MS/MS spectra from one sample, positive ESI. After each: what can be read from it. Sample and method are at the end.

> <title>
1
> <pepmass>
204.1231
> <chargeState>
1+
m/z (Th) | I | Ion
126.0916 | 1.00 | 
154.0864 | 0.91 | C8H12NO2+ (loss of CH6O2)
204.1251 | 0.47 | C9H18NO4+ (precursor)
129.0912 | 0.25 | C7H13O2+ (loss of C2H5NO2)
112.0760 | 0.23 | 
169.0863 | 0.18 | C9H13O3+ (loss of H2O + NH3)
158.1177 | 0.17 | C8H16NO2+ (loss of CH2O2)
97.0654 | 0.15 | C6H9O+
88.0764 | 0.14 | 
172.0967 | 0.12 | C8H14NO3+ (loss of CH4O)
Call: Composition C9H18NO4+; not identified further. It comes off at 2.2 min.

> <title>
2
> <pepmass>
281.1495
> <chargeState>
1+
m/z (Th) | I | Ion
281.1497 | 1.00 | C14H21N2O4+ (precursor)
245.1287 | 0.25 | C14H17N2O2+ (loss of 2 H2O)
263.1387 | 0.22 | C14H19N2O3+ (loss of H2O)
264.1220 | 0.04 | 
124.0760 | 0.02 | C7H10NO+
236.1286 | 0.02 | C13H18NO3+ (loss of CH3NO)
249.1240 | 0.02 | C13H17N2O3+ (loss of CH4O)
245.1533 | 0.02 | 
263.1068 | 0.02 | 
165.1018 | 0.02 | C9H13N2O+
Call: Composition C14H21N2O4+; not identified further. It comes off at 2.2 min.
Candidates for C14H20N2O4 [M+H]+, with the chance of each: NCCCC(NC(Cc1ccccc1)C(=O)O)C(=O)O: 16%; 2,5-bis(propylamino)terephthalic acid, CCCNc1cc(C(=O)O)c(NCCC)cc1C(=O)O: 9%; something else: 75%

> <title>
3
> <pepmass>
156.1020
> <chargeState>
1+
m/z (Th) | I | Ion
156.1021 | 1.00 | C8H14NO2+ (precursor)
138.0914 | 0.15 | C8H12NO+ (loss of H2O)
86.0971 | 0.09 | C5H12N+ (loss of C3H2O2)
98.0606 | 0.06 | C5H8NO+ (loss of C3H6O)
112.0762 | 0.06 | C6H10NO+ (loss of C2H4O)
114.0554 | 0.05 | C5H8NO2+ (loss of C3H6)
95.0861 | 0.05 | C7H11+ (loss of CH3NO2)
110.0606 | 0.04 | C6H8NO+ (loss of C2H6O)
96.0451 | 0.04 | C5H6NO+ (loss of C3H8O)
110.0968 | 0.03 | C7H12N+ (loss of CH2O2)
Call: Composition C8H14NO2+; not identified further. It comes off at 2.4 min.

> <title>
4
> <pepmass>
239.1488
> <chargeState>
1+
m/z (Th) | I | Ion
89.0603 | 1.00 | C4H9O2+
133.0861 | 0.44 | C6H13O3+
239.1499 | 0.10 | C10H23O6+ (precursor)
177.1122 | 0.04 | C8H17O4+ (loss of C2H6O2)
151.0966 | 0.04 | 
107.0707 | 0.04 | 
130.0864 | 0.03 | 
Call: Composition C10H23O6+; not identified further. Likely class: Organooxygen compounds. May be an in-source fragment. It comes off at 2.5 min.

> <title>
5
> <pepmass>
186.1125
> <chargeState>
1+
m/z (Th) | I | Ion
186.1127 | 1.00 | C9H16NO3+ (precursor)
168.1021 | 0.96 | C9H14NO2+ (loss of H2O)
111.0809 | 0.54 | C7H11O+ (loss of C2H5NO2)
137.0599 | 0.19 | C8H9O2+ (loss of CH7NO)
126.0916 | 0.16 | C7H12NO+ (loss of C2H4O2)
155.0704 | 0.14 | C8H11O3+ (loss of CH5N)
85.0655 | 0.11 | C5H9O+
151.0757 | 0.08 | C9H11O2+ (loss of H2O + NH3)
109.0653 | 0.08 | C7H9O+ (loss of C2H7NO2)
113.0601 | 0.07 | C6H9O2+ (loss of C3H7NO)
Call: Composition C9H16NO3+; not identified further. It comes off at 2.5 min.

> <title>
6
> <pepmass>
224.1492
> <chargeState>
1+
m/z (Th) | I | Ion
99.0446 | 1.00 | C5H7O2+
85.0291 | 0.66 | C4H5O2+
143.0705 | 0.58 | C7H11O3+ (loss of C2H11NO2)
206.1171 | 0.52 | 
101.0602 | 0.49 | C5H9O2+
111.0445 | 0.30 | C6H7O2+
75.0448 | 0.27 | C3H7O2+
175.0966 | 0.25 | C8H15O4+ (loss of CH7NO)
159.9692 | 0.18 | 
83.0498 | 0.17 | C5H7O+
Call: Ion C9H22NO5+, likely [M+NH4]+ of C9H18O5; structure open. Likely class: Organooxygen compounds. It comes off at 2.5 min.

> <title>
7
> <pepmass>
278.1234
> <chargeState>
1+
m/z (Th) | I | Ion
158.0813 | 1.00 | C7H12NO3+
204.0866 | 0.08 | C8H14NO5+ (loss of C3H6O2)
98.0606 | 0.05 | C5H8NO+
126.0553 | 0.05 | C6H8NO2+
246.1343 | 0.04 | 
228.1226 | 0.04 | 
84.0453 | 0.03 | 
87.0446 | 0.03 | 
Call: Ion C11H20NO7+, likely [M+H]+ of C11H19NO7; structure open. Likely class: Carboxylic acids and derivatives. It comes off at 2.6 min.

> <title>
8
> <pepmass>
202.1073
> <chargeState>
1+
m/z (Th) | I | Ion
128.0709 | 1.00 | C6H10NO2+ (loss of C3H6O2)
110.0605 | 0.97 | C6H8NO+ (loss of C3H8O3)
202.1079 | 0.80 | C9H16NO4+ (precursor)
142.0864 | 0.80 | C7H12NO2+ (loss of C2H4O2)
125.0600 | 0.60 | C7H9O2+ (loss of C2H7NO2)
170.0813 | 0.55 | C8H12NO3+ (loss of CH4O)
111.0445 | 0.53 | C6H7O2+ (loss of C3H9NO2)
84.0451 | 0.52 | C4H6NO+
152.0706 | 0.51 | C8H10NO2+ (loss of CH6O2)
126.0552 | 0.47 | C6H8NO2+ (loss of C3H8O2)
Call: Composition C9H16NO4+; not identified further. May be an in-source fragment. It comes off at 2.6 min.

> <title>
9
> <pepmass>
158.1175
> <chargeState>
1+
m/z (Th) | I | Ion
158.1177 | 1.00 | C8H16NO2+ (precursor)
100.0762 | 0.57 | C5H10NO+ (loss of C3H6O)
126.0917 | 0.13 | C7H12NO+ (loss of CH4O)
140.1071 | 0.09 | C8H14NO+ (loss of H2O)
125.0028 | 0.09 | 
126.0553 | 0.05 | 
98.0606 | 0.04 | C5H8NO+ (loss of C3H8O)
106.9924 | 0.04 | 
97.0081 | 0.04 | 
98.0968 | 0.02 | 
Call: Composition C8H16NO2+; not identified further. It comes off at 2.6 min.

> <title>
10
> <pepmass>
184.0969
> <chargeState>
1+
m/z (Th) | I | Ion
152.0707 | 1.00 | C8H10NO2+ (loss of CH4O)
124.0760 | 0.58 | C7H10NO+ (loss of C2H4O2)
184.0970 | 0.54 | C9H14NO3+ (precursor)
142.0864 | 0.35 | C7H12NO2+ (loss of C2H2O)
125.0599 | 0.35 | C7H9O2+ (loss of C2H5NO)
139.0755 | 0.30 | C8H11O2+ (loss of CH3NO)
110.0604 | 0.19 | C6H8NO+ (loss of C3H6O2)
166.0863 | 0.18 | C9H12NO2+ (loss of H2O)
167.0702 | 0.16 | C9H11O3+ (loss of NH3)
138.0913 | 0.16 | C8H12NO+ (loss of CH2O2)
Call: Composition C9H14NO3+; not identified further. It comes off at 2.6 min.

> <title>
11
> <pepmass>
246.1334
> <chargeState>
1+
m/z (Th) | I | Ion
125.0599 | 1.00 | C7H9O2+
184.0969 | 0.44 | C9H14NO3+ (loss of C2H6O2)
142.0863 | 0.35 | C7H12NO2+
152.0706 | 0.22 | C8H10NO2+ (loss of C3H10O3)
140.0706 | 0.19 | C7H10NO2+
98.0604 | 0.17 | C5H8NO+
85.0290 | 0.16 | C4H5O2+
110.0605 | 0.14 | C6H8NO+
126.0552 | 0.08 | C6H8NO2+
214.1070 | 0.08 | C10H16NO4+ (loss of CH4O)
Call: Composition C11H20NO5+; not identified further. It comes off at 2.6 min.

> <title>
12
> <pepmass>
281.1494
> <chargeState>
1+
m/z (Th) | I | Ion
281.1500 | 1.00 | C14H21N2O4+ (precursor)
263.1392 | 0.24 | C14H19N2O3+ (loss of H2O)
245.1292 | 0.14 | C14H17N2O2+ (loss of 2 H2O)
264.1221 | 0.11 | 
168.1020 | 0.07 | C9H14NO2+
147.0915 | 0.06 | C9H11N2+
124.0757 | 0.05 | C7H10NO+
249.1239 | 0.05 | C13H17N2O3+ (loss of CH4O)
165.1031 | 0.04 | C9H13N2O+
236.1285 | 0.04 | C13H18NO3+ (loss of CH3NO)
Call: Composition C14H21N2O4+; not identified further. It comes off at 2.7 min.

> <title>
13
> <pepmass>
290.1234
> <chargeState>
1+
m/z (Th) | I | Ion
138.0551 | 1.00 | C7H8NO2+
126.0552 | 0.22 | C6H8NO2+
144.0657 | 0.21 | C6H10NO3+
168.0656 | 0.21 | C8H10NO3+
186.0764 | 0.14 | C8H12NO4+
98.0606 | 0.10 | C5H8NO+
84.0451 | 0.06 | C4H6NO+
96.0450 | 0.06 | C5H6NO+
109.0289 | 0.03 | 
255.1230 | 0.03 | 
Call: Composition C12H20NO7+; not identified further. Likely class: Organooxygen compounds. It comes off at 2.7 min.

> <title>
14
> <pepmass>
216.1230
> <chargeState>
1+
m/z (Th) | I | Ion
157.0860 | 1.00 | C8H13O3+ (loss of C2H5NO)
125.0600 | 0.56 | C7H9O2+ (loss of C3H9NO2)
142.0863 | 0.34 | C7H12NO2+ (loss of C3H6O2)
156.1020 | 0.34 | C8H14NO2+ (loss of C2H4O2)
139.0754 | 0.33 | C8H11O2+ (loss of C2H7NO2)
216.1233 | 0.29 | C10H18NO4+ (precursor)
124.0759 | 0.26 | C7H10NO+ (loss of C3H8O3)
87.0810 | 0.23 | C5H11O+
97.0653 | 0.20 | C6H9O+
100.0761 | 0.19 | C5H10NO+
Call: Composition C10H18NO4+; not identified further. It comes off at 2.7 min.

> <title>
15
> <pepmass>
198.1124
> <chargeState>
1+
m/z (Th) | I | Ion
156.1020 | 1.00 | C8H14NO2+ (loss of C2H2O)
198.1124 | 0.48 | C10H16NO3+ (precursor)
124.0759 | 0.48 | C7H10NO+ (loss of C3H6O2)
124.0395 | 0.28 | C6H6NO2+ (loss of C4H10O)
138.0914 | 0.22 | C8H12NO+ (loss of C2H4O2)
180.1019 | 0.20 | C10H14NO2+ (loss of H2O)
166.0500 | 0.19 | 
139.0755 | 0.17 | C8H11O2+ (loss of C2H5NO)
184.0605 | 0.17 | 
156.0658 | 0.13 | C7H10NO3+ (loss of C3H6)
Call: Composition C10H16NO3+; not identified further. It comes off at 2.8 min.

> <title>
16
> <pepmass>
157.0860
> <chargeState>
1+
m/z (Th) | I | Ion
97.0653 | 1.00 | C6H9O+ (loss of C2H4O2)
111.0808 | 0.93 | C7H11O+ (loss of CH2O2)
139.0755 | 0.87 | C8H11O2+ (loss of H2O)
93.0704 | 0.58 | C7H9+ (loss of CH2O2 + H2O)
157.0860 | 0.36 | C8H13O3+ (precursor)
79.0549 | 0.24 | C6H7+ (loss of C2H6O3)
87.0810 | 0.21 | C5H11O+ (loss of C3H2O2)
121.0651 | 0.17 | C8H9O+ (loss of 2 H2O)
125.0600 | 0.16 | C7H9O2+ (loss of CH4O)
83.0497 | 0.13 | C5H7O+ (loss of C3H6O2)
Call: Composition C8H13O3+; not identified further. Possibly an in-source product of scan 14. It comes off at 2.8 min.

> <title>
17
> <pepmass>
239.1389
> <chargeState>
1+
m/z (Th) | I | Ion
239.1395 | 1.00 | C12H19N2O3+ (precursor)
221.1296 | 0.24 | C12H17N2O2+ (loss of H2O)
89.0602 | 0.14 | 
221.0788 | 0.09 | 
179.0697 | 0.08 | C10H11O3+ (loss of C2H8N2)
222.1123 | 0.08 | C12H16NO3+ (loss of NH3)
153.0657 | 0.07 | C7H9N2O2+ (loss of C5H10O)
133.0860 | 0.07 | 
194.1179 | 0.06 | C11H16NO2+ (loss of CH3NO)
177.0906 | 0.05 | C11H13O2+ (loss of CH6N2O)
Call: Composition C12H19N2O3+; not identified further. It comes off at 2.8 min.

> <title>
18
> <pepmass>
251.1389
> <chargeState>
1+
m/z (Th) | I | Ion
251.1394 | 1.00 | C13H19N2O3+ (precursor)
233.1286 | 0.16 | C13H17N2O2+ (loss of H2O)
234.1122 | 0.11 | C13H16NO3+ (loss of NH3)
140.0705 | 0.10 | C7H10NO2+
206.1177 | 0.07 | C12H16NO2+ (loss of CH3NO)
138.0546 | 0.04 | C7H8NO2+
192.1018 | 0.03 | C11H14NO2+ (loss of C2H5NO)
205.1337 | 0.03 | C12H17N2O+ (loss of CH2O2)
188.1069 | 0.03 | C12H14NO+ (loss of CH5NO2)
215.1169 | 0.03 | 
Call: Composition C13H19N2O3+; not identified further. It comes off at 2.8 min.

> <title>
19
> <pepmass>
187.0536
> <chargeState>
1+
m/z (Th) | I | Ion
169.0430 | 1.00 | C7H9N2OS+ (loss of H2O)
156.0114 | 0.98 | C6H6NO2S+ (loss of CH5N)
174.0220 | 0.53 | 
187.0536 | 0.19 | C7H11N2O2S+ (precursor)
151.0326 | 0.17 | C7H7N2S+ (loss of 2 H2O)
88.0221 | 0.10 | C3H6NS+ (loss of C4H5NO2)
129.9958 | 0.07 | C4H4NO2S+ (loss of C3H7N)
141.0659 | 0.07 | C6H9N2O2+ (loss of CH2S)
111.0637 | 0.06 | 
112.0762 | 0.05 | C6H10NO+ (loss of CHNOS)
Call: Ion C7H11N2O2S+, likely [M+H]+ of C7H10N2O2S; structure open. Likely class: Azoles. It comes off at 2.8 min.
Candidates for C7H10N2O2S [M+H]+, with the chance of each: 2-(1-hydroxyethyl)-N-methyl-1,3-thiazole-4-carboxamide, CNC(=O)c1csc(C(C)O)n1: 47%; something else: 53%

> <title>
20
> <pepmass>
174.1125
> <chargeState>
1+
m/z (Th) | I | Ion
139.0754 | 1.00 | C8H11O2+ (loss of H2O + NH3)
157.0860 | 0.78 | C8H13O3+ (loss of NH3)
97.0653 | 0.51 | C6H9O+ (loss of C2H7NO2)
114.0553 | 0.46 | 
142.0864 | 0.45 | 
111.0808 | 0.43 | C7H11O+ (loss of CH5NO2)
93.0704 | 0.42 | C7H9+ (loss of CH7NO3)
100.0762 | 0.40 | 
146.0602 | 0.15 | 
79.0549 | 0.14 | C6H7+ (loss of C2H9NO3)
Call: Composition C8H16NO3+; not identified further. It comes off at 2.9 min.

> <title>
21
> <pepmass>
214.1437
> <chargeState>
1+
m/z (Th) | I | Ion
214.1438 | 1.00 | C11H20NO3+ (precursor)
196.1333 | 0.92 | C11H18NO2+ (loss of H2O)
109.0652 | 0.80 | C7H9O+
154.1227 | 0.53 | C9H16NO+ (loss of C2H4O2)
141.0911 | 0.46 | C8H13O2+ (loss of C3H7NO)
178.1227 | 0.43 | C11H16NO+ (loss of 2 H2O)
141.0007 | 0.27 | 
168.1385 | 0.26 | C10H18NO+ (loss of CH2O2)
140.0705 | 0.24 | C7H10NO2+ (loss of C4H10O)
182.0812 | 0.23 | 
Call: Ion C11H20NO3+, likely [M+H]+ of C11H19NO3; structure open. It comes off at 2.9 min.

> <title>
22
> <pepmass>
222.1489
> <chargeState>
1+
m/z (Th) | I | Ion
222.1490 | 1.00 | C13H20NO2+ (precursor)
105.0703 | 0.62 | C8H9+
204.1020 | 0.08 | 
204.1209 | 0.06 | 
159.1016 | 0.06 | 
162.0913 | 0.03 | C10H12NO+ (loss of C3H8O)
113.0601 | 0.03 | C6H9O2+
176.1069 | 0.03 | C11H14NO+ (loss of C2H6O)
204.1394 | 0.03 | C13H18NO+ (loss of H2O)
163.0758 | 0.03 | C10H11O2+ (loss of C3H9N)
Call: Composition C13H20NO2+; not identified further. It comes off at 2.9 min.

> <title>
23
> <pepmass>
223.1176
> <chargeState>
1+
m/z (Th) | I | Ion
117.0549 | 1.00 | C5H9O3+
205.1339 | 0.17 | 
87.0447 | 0.08 | C4H7O2+
89.0603 | 0.06 | C4H9O2+
163.0975 | 0.04 | C7H15O4+ (loss of C2H4O2)
177.1384 | 0.03 | 
Call: Ion C9H19O6+, likely [M+H]+ of C9H18O6; structure open. Likely class: Carboxylic acids and derivatives. It comes off at 2.9 min.
Candidates for C9H18O6 [M+H]+, with the chance of each: methyl 2-[2-[2-(2-hydroxyethoxy)ethoxy]ethoxy]acetate, COC(=O)COCCOCCOCCO: 22%; 2-[2-(2-hydroxyethoxy)ethoxy]ethyl 2-methoxyacetate, COCC(=O)OCCOCCOCCO: 12%; something else: 66%

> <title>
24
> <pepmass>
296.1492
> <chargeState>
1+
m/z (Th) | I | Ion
296.1498 | 1.00 | C15H22NO5+ (precursor)
250.1437 | 0.28 | C14H20NO3+ (loss of CH2O2)
165.0910 | 0.14 | C10H13O2+
149.0962 | 0.13 | C10H13O+
208.1332 | 0.10 | C12H18NO2+ (loss of C3H4O3)
192.1019 | 0.10 | C11H14NO2+
238.1073 | 0.09 | C12H16NO4+ (loss of C3H6O)
191.1067 | 0.08 | C12H15O2+
132.0809 | 0.05 | C9H10N+
160.0759 | 0.05 | C10H10NO+
Call: Ion C15H22NO5+, likely [M+H]+ of C15H21NO5; structure open. It comes off at 3.0 min.

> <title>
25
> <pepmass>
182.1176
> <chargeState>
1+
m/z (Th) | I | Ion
164.1071 | 1.00 | C10H14NO+ (loss of H2O)
182.1176 | 0.69 | C10H16NO2+ (precursor)
140.1069 | 0.10 | C8H14NO+ (loss of C2H2O)
124.0759 | 0.05 | C7H10NO+ (loss of C3H6O)
137.0962 | 0.04 | C9H13O+ (loss of CH3NO)
140.0709 | 0.04 | 
136.0760 | 0.03 | 
Call: Ion C10H16NO2+, likely [M+H]+ of C10H15NO2; structure open. It comes off at 3.0 min.

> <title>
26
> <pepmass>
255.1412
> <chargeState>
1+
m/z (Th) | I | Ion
255.1421 | 1.00 | C14H23O2S+ (precursor)
195.1205 | 0.24 | C12H19S+ (loss of C2H4O2)
141.0369 | 0.17 | C7H9OS+
101.0425 | 0.06 | C5H9S+
113.0424 | 0.05 | C6H9S+
159.0476 | 0.05 | C7H11O2S+ (loss of C7H12)
97.0112 | 0.05 | C5H5S+
161.1324 | 0.04 | C12H17+ (loss of C2H6O2S)
95.0860 | 0.03 | C7H11+
87.0267 | 0.03 | C4H7S+
Call: Composition C14H23O2S+; not identified further. It comes off at 3.1 min.

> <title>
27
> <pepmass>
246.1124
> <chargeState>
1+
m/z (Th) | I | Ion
85.0291 | 1.00 | C4H5O2+
228.1018 | 0.54 | C14H14NO2+ (loss of H2O)
246.1131 | 0.43 | C14H16NO3+ (precursor)
200.1072 | 0.24 | C13H14NO+ (loss of CH2O2)
187.0968 | 0.19 | 
185.0837 | 0.12 | C12H11NO+•
202.1226 | 0.10 | C13H16NO+ (loss of CO2)
214.1080 | 0.05 | 
126.0554 | 0.04 | C6H8NO2+
110.0604 | 0.04 | 
Call: Composition C14H16NO3+; not identified further. It comes off at 3.2 min.

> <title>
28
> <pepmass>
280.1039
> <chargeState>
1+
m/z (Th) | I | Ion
280.1038 | 1.00 | C11H14N5O4+ (precursor)
188.0568 | 0.98 | C8H6N5O+ (loss of C3H8O3)
220.0828 | 0.47 | C9H10N5O2+ (loss of C2H4O2)
136.0619 | 0.31 | C5H6N5+
206.0673 | 0.16 | C8H8N5O2+ (loss of C3H6O2)
113.0236 | 0.13 | C5H5O3+
248.0762 | 0.12 | 
181.0979 | 0.06 | C9H13N2O2+ (loss of C2HN3O2)
262.1447 | 0.05 | 
160.0629 | 0.04 | C7H6N5+
Call: Ion C11H14N5O4+, likely [M+H]+ of C11H13N5O4; structure open. Likely class: Carboxylic acids and derivatives. It comes off at 3.3 min.
Candidates for C11H13N5O4 [M+H]+, with the chance of each: COC(=O)CC(Nc1ncnc2nc[nH]c12)C(=O)OC (in silico): 17%; something else: 83%

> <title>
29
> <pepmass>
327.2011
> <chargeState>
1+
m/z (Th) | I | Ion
89.0603 | 1.00 | C4H9O2+
133.0861 | 0.60 | C6H13O3+
327.1967 | 0.14 | 
177.1124 | 0.12 | C8H17O4+
107.0708 | 0.04 | C4H11O3+
130.0865 | 0.03 | 
310.1223 | 0.03 | 
Call: Composition C14H31O8+; not identified further. Likely class: Organooxygen compounds. It comes off at 3.3 min.

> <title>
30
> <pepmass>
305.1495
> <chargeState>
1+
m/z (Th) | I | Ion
305.1505 | 1.00 | C16H21N2O4+ (precursor)
273.1234 | 0.95 | C15H17N2O3+ (loss of CH4O)
245.1288 | 0.36 | C14H17N2O2+ (loss of C2H4O2)
287.1395 | 0.10 | C16H19N2O3+ (loss of H2O)
255.1138 | 0.05 | C15H15N2O2+ (loss of CH6O2)
189.1028 | 0.03 | 
Call: Ion C16H21N2O4+, likely [M+H]+ of C16H20N2O4; structure open. It comes off at 3.4 min.
Candidates for C16H20N2O4 [M+H]+, with the chance of each: Tomaymycin, CC=C1CC2C(OC)Nc3cc(O)c(OC)cc3C(=O)N2C1: 39%; something else: 61%

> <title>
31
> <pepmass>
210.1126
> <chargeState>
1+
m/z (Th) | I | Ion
210.1127 | 1.00 | C11H16NO3+ (precursor)
117.0550 | 0.64 | C5H9O3+ (loss of C6H7N)
193.1098 | 0.61 | C11H15NO2+•
117.0913 | 0.44 | C6H13O2+ (loss of C5H3NO)
100.0762 | 0.39 | C5H10NO+
178.0863 | 0.35 | C10H12NO2+ (loss of CH4O)
192.1016 | 0.33 | C11H14NO2+ (loss of H2O)
111.0444 | 0.29 | C6H7O2+ (loss of C5H9NO)
150.0915 | 0.20 | C9H12NO+ (loss of C2H4O2)
193.1434 | 0.18 | 
Call: Composition C11H16NO3+; not identified further. It comes off at 3.4 min.

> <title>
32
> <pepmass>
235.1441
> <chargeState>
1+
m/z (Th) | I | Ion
235.1441 | 1.00 | C13H19N2O2+ (precursor)
203.1180 | 0.98 | C12H15N2O+ (loss of CH4O)
217.1337 | 0.49 | C13H17N2O+ (loss of H2O)
189.1389 | 0.06 | C12H17N2+ (loss of CH2O2)
175.1238 | 0.05 | C11H15N2+ (loss of C2H4O2)
188.0942 | 0.04 | 
146.0849 | 0.03 | 
173.0815 | 0.03 | 
111.0455 | 0.03 | 
190.0869 | 0.03 | 
Call: Ion C13H19N2O2+, likely [M+H]+ of C13H18N2O2; structure open. It comes off at 3.4 min.

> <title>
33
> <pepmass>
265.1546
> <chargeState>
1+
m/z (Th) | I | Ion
265.1553 | 1.00 | C14H21N2O3+ (precursor)
247.1444 | 0.26 | C14H19N2O2+ (loss of H2O)
176.1308 | 0.18 | C11H16N2+•
229.1339 | 0.16 | C14H17N2O+ (loss of 2 H2O)
248.1286 | 0.07 | C14H18NO3+ (loss of NH3)
204.1383 | 0.04 | C13H18NO+ (loss of CH3NO2)
233.1283 | 0.04 | C13H17N2O2+ (loss of CH4O)
130.0501 | 0.04 | C5H8NO3+
215.1182 | 0.03 | C13H15N2O+ (loss of CH6O2)
230.1179 | 0.03 | C14H16NO2+ (loss of H2O + NH3)
Call: Composition C14H21N2O3+; not identified further. It comes off at 3.4 min.

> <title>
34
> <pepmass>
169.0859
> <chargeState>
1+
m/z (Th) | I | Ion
109.0652 | 1.00 | C7H9O+ (loss of C2H4O2)
111.0445 | 0.68 | C6H7O2+ (loss of C3H6O)
169.0859 | 0.55 | C9H13O3+ (precursor)
123.0808 | 0.49 | C8H11O+ (loss of CH2O2)
151.0756 | 0.34 | C9H11O2+ (loss of H2O)
81.0706 | 0.29 | C6H9+ (loss of C3H4O3)
127.0755 | 0.20 | C7H11O2+ (loss of C2H2O)
107.0861 | 0.13 | C8H11+ (loss of CH2O3)
95.0862 | 0.13 | C7H11+ (loss of C2H2O3)
141.0550 | 0.09 | C7H9O3+ (loss of C2H4)
Call: Composition C9H13O3+; not identified further. It comes off at 3.5 min.
Candidates for C9H12O3 [M+H]+, with the chance of each: 3-methyl-2-(3-oxobutyl)-2H-furan-5-one, CC(=O)CCC1OC(=O)C=C1C: 18%; Epoxyoxophorone, CC1(C)CC(=O)C2OC2(C)C1=O: 4%; 2-(3-oxobutyl)cyclopentane-1,3-dione, CC(=O)CCC1C(=O)CCC1=O: 3%; CC(=O)CCC1=C(C)COC1=O (in silico): 3%; something else: 72%

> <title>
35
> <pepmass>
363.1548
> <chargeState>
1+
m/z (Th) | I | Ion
331.1290 | 1.00 | C17H19N2O5+ (loss of CH4O)
363.1547 | 0.41 | C18H23N2O6+ (precursor)
303.1341 | 0.31 | C16H19N2O4+ (loss of C2H4O2)
229.0972 | 0.07 | C13H13N2O2+
257.0921 | 0.06 | C14H13N2O3+
Call: Ion C18H23N2O6+, likely [M+H]+ of C18H22N2O6; structure open. It comes off at 3.5 min.

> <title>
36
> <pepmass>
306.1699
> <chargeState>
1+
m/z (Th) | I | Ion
306.1706 | 1.00 | C17H24NO4+ (precursor)
274.1442 | 0.19 | C16H20NO3+ (loss of CH4O)
288.1598 | 0.16 | C17H22NO3+ (loss of H2O)
96.0813 | 0.10 | C6H10N+
256.1342 | 0.08 | C16H18NO2+ (loss of CH6O2)
228.1382 | 0.06 | C15H18NO+ (loss of C2H6O3)
260.1646 | 0.05 | C16H22NO2+ (loss of CH2O2)
274.1085 | 0.03 | 
205.0861 | 0.02 | C12H13O3+
119.0858 | 0.02 | C9H11+
Call: Ion C17H24NO4+, likely [M+H]+ of C17H23NO4; structure open. It comes off at 3.5 min.

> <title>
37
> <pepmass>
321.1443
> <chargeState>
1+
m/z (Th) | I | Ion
321.1444 | 1.00 | C16H21N2O5+ (precursor)
271.1078 | 0.51 | C15H15N2O3+ (loss of CH6O2)
303.1344 | 0.32 | C16H19N2O4+ (loss of H2O)
277.1554 | 0.13 | C15H21N2O3+ (loss of CO2)
289.1190 | 0.09 | C15H17N2O4+ (loss of CH4O)
178.1104 | 0.07 | C10H14N2O+•
243.1143 | 0.06 | 
245.1279 | 0.05 | 
303.1703 | 0.04 | 
229.0972 | 0.03 | C13H13N2O2+ (loss of C3H8O3)
Call: Ion C16H21N2O5+, likely [M+H]+ of C16H20N2O5; structure open. It comes off at 3.5 min.

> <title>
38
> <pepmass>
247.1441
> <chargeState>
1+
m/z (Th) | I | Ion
247.1443 | 1.00 | C14H19N2O2+ (precursor)
229.1337 | 0.48 | C14H17N2O+ (loss of H2O)
201.1389 | 0.13 | C13H17N2+ (loss of CH2O2)
115.0395 | 0.02 | 
186.1147 | 0.02 | 
187.1228 | 0.01 | 
Call: Composition C14H19N2O2+; not identified further. Co-elutes with scan 33, which gives this ion as a fragment: possibly formed in the source. It comes off at 3.5 min.

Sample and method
Source given for the study: environmental samples
Instrument: Q Exactive
Sample: material: seawater dissolved organic matter; setting: surface seawater, pier; method: acidic mobile phase
Title: 2D-DOM I
